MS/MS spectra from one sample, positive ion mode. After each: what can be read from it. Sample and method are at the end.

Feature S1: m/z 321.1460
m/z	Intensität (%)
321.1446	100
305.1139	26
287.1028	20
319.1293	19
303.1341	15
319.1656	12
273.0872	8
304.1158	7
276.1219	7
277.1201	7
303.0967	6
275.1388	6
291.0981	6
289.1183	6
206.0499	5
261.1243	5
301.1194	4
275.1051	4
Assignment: Composition C16H21N2O5+; not identified further. Confidence 0.98. Retention time: 3.0 min.
Fragment ions: m/z 321.1446 C16H21N2O5+ precursor; m/z 305.1139 C15H17N2O5+ loss of CH4; m/z 303.1341 C16H19N2O4+ loss of H2O; m/z 291.0981 C14H15N2O5+ loss of C2H6; m/z 289.1183 C15H17N2O4+ loss of CH4O; m/z 287.1028 C15H15N2O4+ loss of CH6O; m/z 277.1201 C14H17N2O4+ loss of C2H4O; m/z 275.1388 C15H19N2O3+ loss of CH2O2; m/z 273.0872 C14H13N2O4+ loss of C2H8O; m/z 261.1243 C14H17N2O3+ loss of C2H4O2

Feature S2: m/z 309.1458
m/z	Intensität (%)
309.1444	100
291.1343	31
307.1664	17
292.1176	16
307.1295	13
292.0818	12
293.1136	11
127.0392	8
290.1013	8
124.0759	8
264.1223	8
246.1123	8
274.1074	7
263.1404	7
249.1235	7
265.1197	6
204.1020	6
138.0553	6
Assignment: Composition C15H21N2O5+; not identified further. Confidence 0.97. Retention time: 3.0 min.
Fragment ions: m/z 309.1444 C15H21N2O5+ precursor; m/z 293.1136 C14H17N2O5+ loss of CH4; m/z 292.1176 C15H18NO5+ loss of NH3; m/z 291.1343 C15H19N2O4+ loss of H2O; m/z 274.1074 C15H16NO4+ loss of H2O + NH3; m/z 265.1197 C13H17N2O4+ loss of C2H4O; m/z 264.1223 C14H18NO4+ loss of CH3NO; m/z 263.1404 C14H19N2O3+ loss of CH2O2; m/z 249.1235 C13H17N2O3+ loss of C2H4O2; m/z 246.1123 C14H16NO3+ loss of CH5NO2; m/z 204.1020 C12H14NO2+; m/z 138.0553 C7H8NO2+; m/z 127.0392 C6H7O3+; m/z 124.0759 C7H10NO+

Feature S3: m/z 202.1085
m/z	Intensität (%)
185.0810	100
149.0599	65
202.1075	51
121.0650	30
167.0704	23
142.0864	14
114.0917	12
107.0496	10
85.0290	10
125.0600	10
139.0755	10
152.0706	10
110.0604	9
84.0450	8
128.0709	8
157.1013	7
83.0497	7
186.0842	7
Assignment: Composition C9H16NO4+; not identified further. Confidence 0.97. Retention time: 3.0 min.
Fragment ions: m/z 202.1075 C9H16NO4+ precursor; m/z 185.0810 C9H13O4+ loss of NH3; m/z 167.0704 C9H11O3+ loss of H2O + NH3; m/z 152.0706 C8H10NO2+ loss of CH6O2; m/z 149.0599 C9H9O2+ loss of 2 H2O + NH3; m/z 142.0864 C7H12NO2+ loss of C2H4O2; m/z 139.0755 C8H11O2+ loss of CH5NO2; m/z 128.0709 C6H10NO2+ loss of C3H6O2; m/z 125.0600 C7H9O2+ loss of C2H7NO2; m/z 121.0650 C8H9O+ loss of CH7NO3; m/z 114.0917 C6H12NO+ loss of C3H4O3; m/z 110.0604 C6H8NO+ loss of C3H8O3; m/z 107.0496 C7H7O+ loss of C2H9NO3; m/z 85.0290 C4H5O2+; m/z 84.0450 C4H6NO+; m/z 83.0497 C5H7O+

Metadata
Listed for the study as a whole: Synechococcus, environmental samples
Instrument: Q Exactive HF-X
Preparation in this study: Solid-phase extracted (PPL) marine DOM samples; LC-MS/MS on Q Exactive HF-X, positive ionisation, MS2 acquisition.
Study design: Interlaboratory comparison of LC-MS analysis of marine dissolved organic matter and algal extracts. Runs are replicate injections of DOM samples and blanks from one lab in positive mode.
Method: positive mode, MS2, Q Exactive HF-X
Project: DOM Interlab-LCMS 2021 - lab 18
